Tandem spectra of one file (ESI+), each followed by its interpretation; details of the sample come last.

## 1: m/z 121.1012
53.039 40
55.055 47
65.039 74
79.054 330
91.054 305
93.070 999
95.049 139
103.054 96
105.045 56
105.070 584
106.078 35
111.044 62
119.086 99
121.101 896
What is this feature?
Composition C9H13+; not identified further. Estimated probability 1.00. Retention 1.8 min.
Peak formulas, by exact mass: 53.039: C4H5+ (C5H8 lost); 55.055: C4H7+ (C5H6 lost); 65.039: C5H5+ (C4H8 lost); 79.054: C6H7+ (C3H6 lost); 91.054: C7H7+ (C2H6 lost); 93.070: C7H9+ (C2H4 lost); 105.070: C8H9+ (CH4 lost)

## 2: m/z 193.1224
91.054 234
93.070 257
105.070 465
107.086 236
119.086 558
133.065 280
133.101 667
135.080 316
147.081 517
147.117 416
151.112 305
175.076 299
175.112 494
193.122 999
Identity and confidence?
Composition C12H17O2+; not identified further. Estimated probability 1.00. Retention 1.5 min.
Peak formulas, by exact mass: 91.054: C7H7+; 93.070: C7H9+; 105.070: C8H9+ (C4H8O2 lost); 107.086: C8H11+ (C4H6O2 lost); 119.086: C9H11+ (C3H6O2 lost); 133.065: C9H9O+ (C3H8O lost); 135.080: C9H11O+ (C3H6O lost); 147.081: C10H11O+ (C2H6O lost); 151.112: C10H15O+ (C2H2O lost); 175.112: C12H15O+ (H2O lost); 193.122: precursor
Ranked candidates for C12H18O3 [M+H-H2O]+: Jasmonic acid, CCC=CCC1C(=O)CCC1CC(=O)O 0.15; not listed 0.85

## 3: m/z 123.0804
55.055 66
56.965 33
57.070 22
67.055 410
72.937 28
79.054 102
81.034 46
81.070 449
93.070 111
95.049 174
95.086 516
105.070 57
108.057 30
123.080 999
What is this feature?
Composition C8H11O+; not identified further. Estimated probability 1.00. Retention 1.3 min.
Peak formulas, by exact mass: 55.055: C4H7+ (C4H4O lost); 57.070: C4H9+ (C4H2O lost); 67.055: C5H7+ (C3H4O lost); 79.054: C6H7+ (C2H4O lost); 81.034: C5H5O+ (C3H6 lost); 81.070: C6H9+ (C2H2O lost); 93.070: C7H9+ (CH2O lost); 95.049: C6H7O+ (C2H4 lost); 95.086: C7H11+ (CO lost); 105.070: C8H9+ (H2O lost); 123.080: precursor

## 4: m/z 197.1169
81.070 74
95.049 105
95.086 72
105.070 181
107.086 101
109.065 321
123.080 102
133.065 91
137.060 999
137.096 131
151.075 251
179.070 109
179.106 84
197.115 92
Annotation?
Composition C11H17O3+; not identified further. Estimated probability 1.00. Retention 1.3 min.
Peak formulas, by exact mass: 81.070: C6H9+; 95.049: C6H7O+; 95.086: C7H11+; 105.070: C8H9+ (C3H8O3 lost); 107.086: C8H11+ (C3H6O3 lost); 109.065: C7H9O+ (C4H8O2 lost); 123.080: C8H11O+ (C3H6O2 lost); 133.065: C9H9O+ (C2H8O2 lost); 137.060: C8H9O2+ (C3H8O lost); 137.096: C9H13O+ (C2H4O2 lost); 151.075: C9H11O2+ (C2H6O lost); 179.106: C11H15O2+ (H2O lost)

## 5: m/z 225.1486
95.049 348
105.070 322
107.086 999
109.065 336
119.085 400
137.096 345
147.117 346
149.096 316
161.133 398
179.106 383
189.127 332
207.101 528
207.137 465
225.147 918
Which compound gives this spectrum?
C13H21O3+; most likely C13H20O3 as [M+H]+. No structure assigned. Estimated probability 0.91. Retention 1.2 min.
Peak formulas, by exact mass: 95.049: C6H7O+; 105.070: C8H9+; 107.086: C8H11+; 109.065: C7H9O+; 119.085: C9H11+; 137.096: C9H13O+ (C4H8O2 lost); 149.096: C10H13O+ (C3H8O2 lost); 179.106: C11H15O2+ (C2H6O lost); 189.127: C13H17O+ (2 H2O lost); 207.137: C13H19O2+ (H2O lost); 225.147: precursor

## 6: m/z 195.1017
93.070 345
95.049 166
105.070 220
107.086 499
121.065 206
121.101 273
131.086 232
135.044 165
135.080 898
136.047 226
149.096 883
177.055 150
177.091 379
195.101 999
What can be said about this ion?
Composition C11H15O3+; not identified further. Estimated probability 1.00. Retention 1.8 min.
Peak formulas, by exact mass: 93.070: C7H9+; 95.049: C6H7O+; 105.070: C8H9+ (C3H6O3 lost); 107.086: C8H11+ (C3H4O3 lost); 121.065: C8H9O+ (C3H6O2 lost); 135.044: C8H7O2+ (C3H8O lost); 135.080: C9H11O+ (C2H4O2 lost); 149.096: C10H13O+ (CH2O2 lost); 177.091: C11H13O2+ (H2O lost); 195.101: precursor

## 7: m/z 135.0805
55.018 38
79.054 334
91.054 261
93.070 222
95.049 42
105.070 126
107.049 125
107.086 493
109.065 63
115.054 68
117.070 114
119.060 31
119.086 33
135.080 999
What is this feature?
Composition C9H11O+; not identified further. Estimated probability 1.00. Possibly an in-source product of scan 2. Retention 1.5 min.
Peak formulas, by exact mass: 55.018: C3H3O+ (C6H8 lost); 79.054: C6H7+ (C3H4O lost); 91.054: C7H7+ (C2H4O lost); 93.070: C7H9+ (C2H2O lost); 95.049: C6H7O+ (C3H4 lost); 105.070: C8H9+ (CH2O lost); 107.049: C7H7O+ (C2H4 lost); 107.086: C8H11+ (CO lost); 109.065: C7H9O+ (C2H2 lost); 117.070: C9H9+ (H2O lost); 135.080: precursor

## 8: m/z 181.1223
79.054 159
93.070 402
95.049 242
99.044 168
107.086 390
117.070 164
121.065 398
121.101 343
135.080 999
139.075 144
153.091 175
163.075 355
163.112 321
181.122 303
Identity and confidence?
Composition C11H17O2+; not identified further. Estimated probability 1.00. Retention 1.2 min.
Peak formulas, by exact mass: 79.054: C6H7+; 93.070: C7H9+ (C4H8O2 lost); 95.049: C6H7O+ (C5H10O lost); 99.044: C5H7O2+ (C6H10 lost); 107.086: C8H11+ (C3H6O2 lost); 117.070: C9H9+ (C2H8O2 lost); 121.065: C8H9O+ (C3H8O lost); 135.080: C9H11O+ (C2H6O lost); 139.075: C8H11O2+ (C3H6 lost); 153.091: C9H13O2+ (C2H4 lost); 163.112: C11H15O+ (H2O lost); 181.122: precursor
Ranked candidates for C11H16O2 [M+H]+: Dihydroactinidiolide, CC1(C)CCCC2(C)OC(=O)C=C12 0.15; not listed 0.85

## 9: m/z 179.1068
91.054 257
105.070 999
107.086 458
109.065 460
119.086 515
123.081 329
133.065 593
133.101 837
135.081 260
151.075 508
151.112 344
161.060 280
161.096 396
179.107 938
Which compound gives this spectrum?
Composition C11H15O2+; not identified further. Estimated probability 1.00. Retention 1.4 min.
Peak formulas, by exact mass: 91.054: C7H7+ (C4H8O2 lost); 105.070: C8H9+ (C3H6O2 lost); 107.086: C8H11+ (C3H4O2 lost); 109.065: C7H9O+ (C4H6O lost); 119.086: C9H11+ (C2H4O2 lost); 123.081: C8H11O+ (C3H4O lost); 133.065: C9H9O+ (C2H6O lost); 135.081: C9H11O+ (C2H4O lost); 151.075: C9H11O2+ (C2H4 lost); 151.112: C10H15O+ (CO lost); 161.096: C11H13O+ (H2O lost); 179.107: precursor

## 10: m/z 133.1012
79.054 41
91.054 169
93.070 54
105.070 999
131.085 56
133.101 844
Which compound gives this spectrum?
Composition C10H13+; not identified further. Estimated probability 1.00. Retention 1.5 min.
Peak formulas, by exact mass: 79.054: C6H7+ (C4H6 lost); 91.054: C7H7+ (C3H6 lost); 93.070: C7H9+ (C3H4 lost); 105.070: C8H9+ (C2H4 lost)

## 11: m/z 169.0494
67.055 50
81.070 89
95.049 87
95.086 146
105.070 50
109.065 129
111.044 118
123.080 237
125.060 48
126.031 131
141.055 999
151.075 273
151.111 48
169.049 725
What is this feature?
C8H9O4+; most likely C8H8O4 as [M+H]+. No structure assigned. Estimated probability 0.87. Retention 1.2 min.
Peak formulas, by exact mass: 67.055: C5H7+; 81.070: C6H9+ (C2O4 lost); 95.049: C6H7O+ (C2H2O3 lost); 111.044: C6H7O2+ (C2H2O2 lost); 125.060: C7H9O2+ (CO2 lost); 126.031: C6H6O3+•; 141.055: C7H9O3+ (CO lost); 169.049: precursor
Ranked candidates for C8H8O4 [M+H]+: Citreopyrone C, COc1cc(=O)oc(C=O)c1C 0.12; 2,6-Dimethoxyquinone, COC1=CC(=O)C=C(OC)C1=O 0.10; not listed 0.78

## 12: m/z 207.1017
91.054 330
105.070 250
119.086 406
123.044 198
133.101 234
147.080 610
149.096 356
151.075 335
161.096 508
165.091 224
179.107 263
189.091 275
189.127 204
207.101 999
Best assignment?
Composition C12H15O3+; not identified further. Estimated probability 1.00. Retention 1.6 min.
Peak formulas, by exact mass: 91.054: C7H7+; 105.070: C8H9+; 119.086: C9H11+ (C3H4O3 lost); 123.044: C7H7O2+ (C5H8O lost); 147.080: C10H11O+ (C2H4O2 lost); 149.096: C10H13O+ (C2H2O2 lost); 151.075: C9H11O2+ (C3H4O lost); 161.096: C11H13O+ (CH2O2 lost); 165.091: C10H13O2+ (C2H2O lost); 179.107: C11H15O2+ (CO lost); 189.091: C12H13O2+ (H2O lost); 207.101: precursor

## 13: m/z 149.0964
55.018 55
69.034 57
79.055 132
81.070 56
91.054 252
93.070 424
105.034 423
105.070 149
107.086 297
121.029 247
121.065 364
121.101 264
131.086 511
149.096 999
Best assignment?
Composition C10H13O+; not identified further. Estimated probability 1.00. Retention 1.4 min.
Peak formulas, by exact mass: 55.018: C3H3O+ (C7H10 lost); 69.034: C4H5O+ (C6H8 lost); 79.055: C6H7+ (C4H6O lost); 81.070: C6H9+ (C4H4O lost); 91.054: C7H7+ (C3H6O lost); 93.070: C7H9+ (C3H4O lost); 105.034: C7H5O+ (C3H8 lost); 105.070: C8H9+ (C2H4O lost); 107.086: C8H11+ (C2H2O lost); 121.065: C8H9O+ (C2H4 lost); 149.096: precursor

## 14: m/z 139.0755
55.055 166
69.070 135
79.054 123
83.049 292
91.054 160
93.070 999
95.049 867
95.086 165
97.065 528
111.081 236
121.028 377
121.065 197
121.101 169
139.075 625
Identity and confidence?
C8H11O2+; most likely C8H10O2 as [M+H]+. No structure assigned. Estimated probability 0.95. Retention 1.5 min.
Peak formulas, by exact mass: 55.055: C4H7+ (C4H4O2 lost); 69.070: C5H9+ (C3H2O2 lost); 79.054: C6H7+ (C2H4O2 lost); 83.049: C5H7O+ (C3H4O lost); 91.054: C7H7+ (CH4O2 lost); 93.070: C7H9+ (CH2O2 lost); 95.049: C6H7O+ (C2H4O lost); 95.086: C7H11+ (CO2 lost); 97.065: C6H9O+ (C2H2O lost); 111.081: C7H11O+ (CO lost); 121.065: C8H9O+ (H2O lost); 139.075: precursor

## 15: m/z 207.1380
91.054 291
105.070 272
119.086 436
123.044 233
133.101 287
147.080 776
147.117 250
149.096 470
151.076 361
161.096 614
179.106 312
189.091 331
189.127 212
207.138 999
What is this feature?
C13H19O2+; most likely C13H18O2 as [M+H]+. No structure assigned. Estimated probability 0.77. Retention 1.5 min.
Peak formulas, by exact mass: 91.054: C7H7+; 105.070: C8H9+; 119.086: C9H11+ (C4H8O2 lost); 123.044: C7H7O2+ (C6H12 lost); 147.080: C10H11O+ (C3H8O lost); 149.096: C10H13O+ (C3H6O lost); 151.076: C9H11O2+ (C4H8 lost); 161.096: C11H13O+ (C2H6O lost); 179.106: C11H15O2+ (C2H4 lost); 189.127: C13H17O+ (H2O lost); 207.138: precursor
Ranked candidates for C13H18O2 [M+H]+: 4-Oxo-b-ionone, CC(=O)C=CC1=C(C)C(=O)CCC1(C)C 0.07; CC1=CCC2(O1)C(C)=CC(=O)CC2(C)C 0.06; 3,5,5-trimethyl-4-[(E)-3-oxobut-1-enyl]cyclohex-3-en-1-one, CC(=O)C=CC1=C(C)CC(=O)CC1(C)C 0.05; not listed 0.82

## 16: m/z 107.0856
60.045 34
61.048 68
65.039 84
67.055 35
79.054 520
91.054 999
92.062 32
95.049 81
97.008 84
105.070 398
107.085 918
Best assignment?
Composition C8H11+; not identified further. Estimated probability 1.00. Retention 1.6 min.
Peak formulas, by exact mass: 65.039: C5H5+ (C3H6 lost); 79.054: C6H7+ (C2H4 lost); 91.054: C7H7+ (CH4 lost); 107.085: precursor

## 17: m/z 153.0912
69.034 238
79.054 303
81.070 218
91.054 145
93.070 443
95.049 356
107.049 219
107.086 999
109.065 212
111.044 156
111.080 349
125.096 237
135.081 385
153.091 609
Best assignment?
Composition C9H13O2+; not identified further. Estimated probability 0.99. Retention 1.4 min.
Peak formulas, by exact mass: 69.034: C4H5O+ (C5H8O lost); 79.054: C6H7+ (C3H6O2 lost); 81.070: C6H9+ (C3H4O2 lost); 91.054: C7H7+ (C2H6O2 lost); 93.070: C7H9+ (C2H4O2 lost); 95.049: C6H7O+ (C3H6O lost); 107.049: C7H7O+ (C2H6O lost); 107.086: C8H11+ (CH2O2 lost); 109.065: C7H9O+ (C2H4O lost); 111.044: C6H7O2+ (C3H6 lost); 111.080: C7H11O+ (C2H2O lost); 125.096: C8H13O+ (CO lost); 135.081: C9H11O+ (H2O lost); 153.091: precursor

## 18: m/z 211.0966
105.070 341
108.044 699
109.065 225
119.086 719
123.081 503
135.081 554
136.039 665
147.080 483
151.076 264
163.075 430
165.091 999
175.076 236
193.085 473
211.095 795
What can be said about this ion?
Composition C11H15O4+; not identified further. Estimated probability 1.00. Retention 1.5 min.
Peak formulas, by exact mass: 105.070: C8H9+; 109.065: C7H9O+; 119.086: C9H11+ (C2H4O4 lost); 123.081: C8H11O+ (C3H4O3 lost); 135.081: C9H11O+ (C2H4O3 lost); 147.080: C10H11O+ (CH2O2 + H2O lost); 151.076: C9H11O2+ (C2H4O2 lost); 163.075: C10H11O2+ (CH4O2 lost); 165.091: C10H13O2+ (CH2O2 lost); 175.076: C11H11O2+ (2 H2O lost); 193.085: C11H13O3+ (H2O lost); 211.095: precursor

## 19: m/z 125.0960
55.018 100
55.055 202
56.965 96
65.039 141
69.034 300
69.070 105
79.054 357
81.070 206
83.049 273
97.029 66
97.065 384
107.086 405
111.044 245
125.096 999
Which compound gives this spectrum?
Composition C8H13O+; not identified further. Estimated probability 1.00. Co-elutes with scan 17, which gives this ion as a fragment: possibly formed in the source. Retention 1.3 min.
Peak formulas, by exact mass: 55.018: C3H3O+ (C5H10 lost); 55.055: C4H7+ (C4H6O lost); 65.039: C5H5+ (C3H8O lost); 69.034: C4H5O+ (C4H8 lost); 69.070: C5H9+ (C3H4O lost); 79.054: C6H7+ (C2H6O lost); 81.070: C6H9+ (C2H4O lost); 83.049: C5H7O+ (C3H6 lost); 97.065: C6H9O+ (C2H4 lost); 107.086: C8H11+ (H2O lost); 125.096: precursor

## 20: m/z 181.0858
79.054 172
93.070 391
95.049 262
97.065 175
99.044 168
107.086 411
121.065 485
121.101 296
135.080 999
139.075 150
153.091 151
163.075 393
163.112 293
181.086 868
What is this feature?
Composition C10H13O3+; not identified further. Estimated probability 1.00. Retention 1.3 min.
Peak formulas, by exact mass: 79.054: C6H7+; 93.070: C7H9+ (C3H4O3 lost); 95.049: C6H7O+ (C4H6O2 lost); 97.065: C6H9O+ (C4H4O2 lost); 99.044: C5H7O2+ (C5H6O lost); 107.086: C8H11+ (C2H2O3 lost); 121.065: C8H9O+ (C2H4O2 lost); 135.080: C9H11O+ (CH2O2 lost); 139.075: C8H11O2+ (C2H2O lost); 153.091: C9H13O2+ (CO lost); 163.075: C10H11O2+ (H2O lost); 181.086: precursor

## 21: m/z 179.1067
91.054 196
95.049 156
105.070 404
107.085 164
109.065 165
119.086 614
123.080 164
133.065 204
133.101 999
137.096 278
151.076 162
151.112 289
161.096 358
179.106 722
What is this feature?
Composition C11H15O2+; not identified further. Estimated probability 1.00. Retention 1.8 min.
Peak formulas, by exact mass: 91.054: C7H7+ (C4H8O2 lost); 95.049: C6H7O+ (C5H8O lost); 105.070: C8H9+ (C3H6O2 lost); 107.085: C8H11+ (C3H4O2 lost); 109.065: C7H9O+ (C4H6O lost); 119.086: C9H11+ (C2H4O2 lost); 123.080: C8H11O+ (C3H4O lost); 133.065: C9H9O+ (C2H6O lost); 137.096: C9H13O+ (C2H2O lost); 151.076: C9H11O2+ (C2H4 lost); 151.112: C10H15O+ (CO lost); 161.096: C11H13O+ (H2O lost); 179.106: precursor

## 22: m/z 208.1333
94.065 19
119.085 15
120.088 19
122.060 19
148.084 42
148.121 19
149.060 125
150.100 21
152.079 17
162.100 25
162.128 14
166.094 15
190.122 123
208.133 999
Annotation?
Composition C12H18NO2+; not identified further. Estimated probability 1.00. Retention 1.6 min.
Peak formulas, by exact mass: 94.065: C6H8N+; 119.085: C9H11+ (C3H7NO2 lost); 122.060: C7H8NO+ (C5H10O lost); 149.060: C9H9O2+ (C3H9N lost); 162.128: C11H16N+ (CH2O2 lost); 190.122: C12H16NO+ (H2O lost); 208.133: precursor

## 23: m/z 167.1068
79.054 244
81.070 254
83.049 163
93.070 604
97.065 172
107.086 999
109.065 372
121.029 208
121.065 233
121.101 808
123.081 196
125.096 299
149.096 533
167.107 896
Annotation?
Composition C10H15O2+; not identified further. Estimated probability 1.00. Retention 1.5 min.
Peak formulas, by exact mass: 79.054: C6H7+ (C4H8O2 lost); 81.070: C6H9+ (C4H6O2 lost); 83.049: C5H7O+ (C5H8O lost); 93.070: C7H9+ (C3H6O2 lost); 97.065: C6H9O+ (C4H6O lost); 107.086: C8H11+ (C2H4O2 lost); 109.065: C7H9O+ (C3H6O lost); 121.065: C8H9O+ (C2H6O lost); 123.081: C8H11O+ (C2H4O lost); 125.096: C8H13O+ (C2H2O lost); 149.096: C10H13O+ (H2O lost); 167.107: precursor

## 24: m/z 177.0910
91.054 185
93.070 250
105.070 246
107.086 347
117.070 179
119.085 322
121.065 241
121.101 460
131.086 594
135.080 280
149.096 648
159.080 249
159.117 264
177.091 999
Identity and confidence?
Composition C11H13O2+; not identified further. Estimated probability 1.00. Retention 2.0 min.
Peak formulas, by exact mass: 91.054: C7H7+ (C4H6O2 lost); 93.070: C7H9+ (C4H4O2 lost); 105.070: C8H9+ (C3H4O2 lost); 107.086: C8H11+ (C3H2O2 lost); 117.070: C9H9+ (C2H4O2 lost); 119.085: C9H11+ (C2H2O2 lost); 121.065: C8H9O+ (C3H4O lost); 135.080: C9H11O+ (C2H2O lost); 149.096: C10H13O+ (CO lost); 159.080: C11H11O+ (H2O lost); 177.091: precursor

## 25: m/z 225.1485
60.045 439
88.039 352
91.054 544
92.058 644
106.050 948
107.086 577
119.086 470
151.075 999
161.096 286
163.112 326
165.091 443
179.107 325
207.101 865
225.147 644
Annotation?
C13H21O3+; most likely C13H20O3 as [M+H]+. No structure assigned. Estimated probability 0.96. Retention 1.6 min.
Peak formulas, by exact mass: 91.054: C7H7+; 107.086: C8H11+; 119.086: C9H11+; 151.075: C9H11O2+ (C4H10O lost); 161.096: C11H13O+ (C2H8O2 lost); 163.112: C11H15O+ (C2H6O2 lost); 165.091: C10H13O2+ (C3H8O lost); 179.107: C11H15O2+ (C2H6O lost); 225.147: precursor

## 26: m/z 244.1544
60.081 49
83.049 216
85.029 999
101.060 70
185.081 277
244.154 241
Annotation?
C12H22NO4, seen as [M]+: CAR 5:1. Double-bond position and branching are not determined. Retention 1.2 min.
Peak formulas, by exact mass: 60.081: C3H10N+; 83.049: C5H7O+; 85.029: C4H5O2+; 101.060: C5H9O2+; 185.081: C9H13O4+ (C3H9N lost); 244.154: precursor

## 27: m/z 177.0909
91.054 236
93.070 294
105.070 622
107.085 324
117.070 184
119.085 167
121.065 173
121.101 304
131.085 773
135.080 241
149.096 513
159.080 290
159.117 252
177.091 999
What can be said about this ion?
Composition C11H13O2+; not identified further. Estimated probability 1.00. Retention 1.2 min.
Peak formulas, by exact mass: 91.054: C7H7+ (C4H6O2 lost); 93.070: C7H9+ (C4H4O2 lost); 105.070: C8H9+ (C3H4O2 lost); 107.085: C8H11+ (C3H2O2 lost); 117.070: C9H9+ (C2H4O2 lost); 119.085: C9H11+ (C2H2O2 lost); 121.065: C8H9O+ (C3H4O lost); 135.080: C9H11O+ (C2H2O lost); 149.096: C10H13O+ (CO lost); 159.080: C11H11O+ (H2O lost); 177.091: precursor

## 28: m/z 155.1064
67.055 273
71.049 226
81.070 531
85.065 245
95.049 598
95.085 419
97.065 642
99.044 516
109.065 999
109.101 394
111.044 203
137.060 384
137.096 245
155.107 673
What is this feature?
C9H15O2+; most likely C9H14O2 as [M+H]+. No structure assigned. Estimated probability 0.88. Retention 1.3 min.
Peak formulas, by exact mass: 67.055: C5H7+ (C4H8O2 lost); 71.049: C4H7O+ (C5H8O lost); 81.070: C6H9+ (C3H6O2 lost); 85.065: C5H9O+ (C4H6O lost); 95.049: C6H7O+ (C3H8O lost); 95.085: C7H11+ (C2H4O2 lost); 97.065: C6H9O+ (C3H6O lost); 99.044: C5H7O2+ (C4H8 lost); 109.065: C7H9O+ (C2H6O lost); 109.101: C8H13+ (CH2O2 lost); 111.044: C6H7O2+ (C3H8 lost); 137.096: C9H13O+ (H2O lost); 155.107: precursor

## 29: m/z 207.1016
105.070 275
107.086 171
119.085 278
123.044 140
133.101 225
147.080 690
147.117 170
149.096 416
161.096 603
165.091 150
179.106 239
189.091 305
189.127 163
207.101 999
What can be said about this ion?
Composition C12H15O3+; not identified further. Estimated probability 1.00. Retention 1.2 min.
Peak formulas, by exact mass: 105.070: C8H9+; 107.086: C8H11+; 119.085: C9H11+ (C3H4O3 lost); 123.044: C7H7O2+ (C5H8O lost); 147.080: C10H11O+ (C2H4O2 lost); 149.096: C10H13O+ (C2H2O2 lost); 161.096: C11H13O+ (CH2O2 lost); 165.091: C10H13O2+ (C2H2O lost); 179.106: C11H15O2+ (CO lost); 189.091: C12H13O2+ (H2O lost); 207.101: precursor

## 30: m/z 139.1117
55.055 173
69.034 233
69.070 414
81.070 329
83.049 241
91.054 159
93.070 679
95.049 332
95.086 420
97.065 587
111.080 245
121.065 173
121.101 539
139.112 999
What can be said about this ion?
Composition C9H15O+; not identified further. Estimated probability 1.00. Retention 1.9 min.
Peak formulas, by exact mass: 55.055: C4H7+ (C5H8O lost); 69.034: C4H5O+ (C5H10 lost); 69.070: C5H9+ (C4H6O lost); 81.070: C6H9+ (C3H6O lost); 83.049: C5H7O+ (C4H8 lost); 91.054: C7H7+ (C2H8O lost); 93.070: C7H9+ (C2H6O lost); 95.049: C6H7O+ (C3H8 lost); 95.086: C7H11+ (C2H4O lost); 97.065: C6H9O+ (C3H6 lost); 111.080: C7H11O+ (C2H4 lost); 139.112: precursor

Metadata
Source given for the study: environmental samples
MS platform: Q Exactive
Study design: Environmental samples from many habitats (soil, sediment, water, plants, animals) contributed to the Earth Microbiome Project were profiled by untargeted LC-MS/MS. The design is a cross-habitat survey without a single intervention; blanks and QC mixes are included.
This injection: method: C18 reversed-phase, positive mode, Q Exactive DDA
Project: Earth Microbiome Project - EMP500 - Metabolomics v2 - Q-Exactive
